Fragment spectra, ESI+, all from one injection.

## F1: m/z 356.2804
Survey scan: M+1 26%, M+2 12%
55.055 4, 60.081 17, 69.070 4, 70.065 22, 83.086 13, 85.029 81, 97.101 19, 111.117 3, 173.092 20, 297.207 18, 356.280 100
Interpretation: [M+H]+ of CAR 13:1, C20H37NO4 (rule-based lipid annotation). RT = 222 s Energy setting: 30.

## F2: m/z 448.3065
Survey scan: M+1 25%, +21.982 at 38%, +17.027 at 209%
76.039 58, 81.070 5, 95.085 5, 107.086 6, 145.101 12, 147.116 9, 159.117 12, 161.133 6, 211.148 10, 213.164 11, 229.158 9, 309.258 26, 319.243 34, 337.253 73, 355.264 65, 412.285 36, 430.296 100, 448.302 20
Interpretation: Best ion formula, uncertain: C26H42NO5+. This ion alone may not settle the call. RT = 220 s Energy setting: 30.

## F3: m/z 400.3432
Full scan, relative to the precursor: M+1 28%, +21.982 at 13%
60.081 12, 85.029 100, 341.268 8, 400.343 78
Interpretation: Peaks explained: 341.268 C20H37O4+, 85.029 C4H5O2+, 60.081 C3H10N+. Ion formula C23H46NO4+; adduct and structure open. Class: Fatty Acyls. RT = 222 s Energy setting: 30.

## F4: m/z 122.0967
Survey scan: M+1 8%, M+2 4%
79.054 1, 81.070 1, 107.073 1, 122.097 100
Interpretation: Assigned ions: 81.070 C6H9+, 79.054 C6H7+. Ion formula C8H12N+; adduct and structure open. RT = 220 s Energy setting: 30.

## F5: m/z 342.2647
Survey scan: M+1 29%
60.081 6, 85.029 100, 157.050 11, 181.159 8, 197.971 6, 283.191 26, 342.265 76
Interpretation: Assigned ions: 283.191 C16H27O4+, 85.029 C4H5O2+. acylcarnitine; CAR 12:1; C19H35NO4; [M+H]+. RT = 222 s Energy setting: 30.

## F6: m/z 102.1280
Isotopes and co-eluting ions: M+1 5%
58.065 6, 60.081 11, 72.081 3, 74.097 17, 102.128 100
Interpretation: Peaks explained: 74.097 C4H12N+, 60.081 C3H10N+, 58.065 C3H8N+. Ion formula C6H16N+; adduct and structure open. Class: Organonitrogen compounds. RT = 221 s Energy setting: 30.

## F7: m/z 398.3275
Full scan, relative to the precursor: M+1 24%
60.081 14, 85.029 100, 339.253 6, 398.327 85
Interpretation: Peaks explained: 85.029 C4H5O2+, 60.081 C3H10N+. Lipid: CAR 16:1 (C23H43NO4, [M+H]+). The chain is known only by its carbons and double bonds. RT = 221 s Energy setting: 30.

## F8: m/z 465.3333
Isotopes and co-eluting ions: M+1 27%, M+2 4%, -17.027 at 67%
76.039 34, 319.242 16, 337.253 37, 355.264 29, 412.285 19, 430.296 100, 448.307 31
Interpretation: Fragments: 448.307 C26H42NO5+, 430.296 C26H40NO4+, 412.285 C26H38NO3+, 355.264 C24H35O2+, 337.253 C24H33O+, 76.039 C2H6NO2+. C26H45N2O5+; most likely C26H41NO5 as [M+NH4]+. No structure assigned. Class: Steroids and steroid derivatives. RT = 221 s Energy setting: 30.
Possible structures for C26H41NO5 [M+NH4]+ (probability): 7-oxo-glycolithocholate, CC(CCC(=O)NCC(=O)O)C1CCC2C3C(=O)CC4CC(O)CCC4(C)C3CCC12C (0.49); CC(CCC(=O)NCC(=O)O)C1CCC2C3CCC4CC(O)CCC4(C)C3CC(=O)C12C (in silico) (0.04); not listed (0.47)

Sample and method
Organism: Homo sapiens
Acquired on: Thermo Q Exactive Plus Orbitrap
Time: time point 16
Method: HILIC, positive mode
Material: jejunum lumen supernatant
Run details: factor: Time point 16
Data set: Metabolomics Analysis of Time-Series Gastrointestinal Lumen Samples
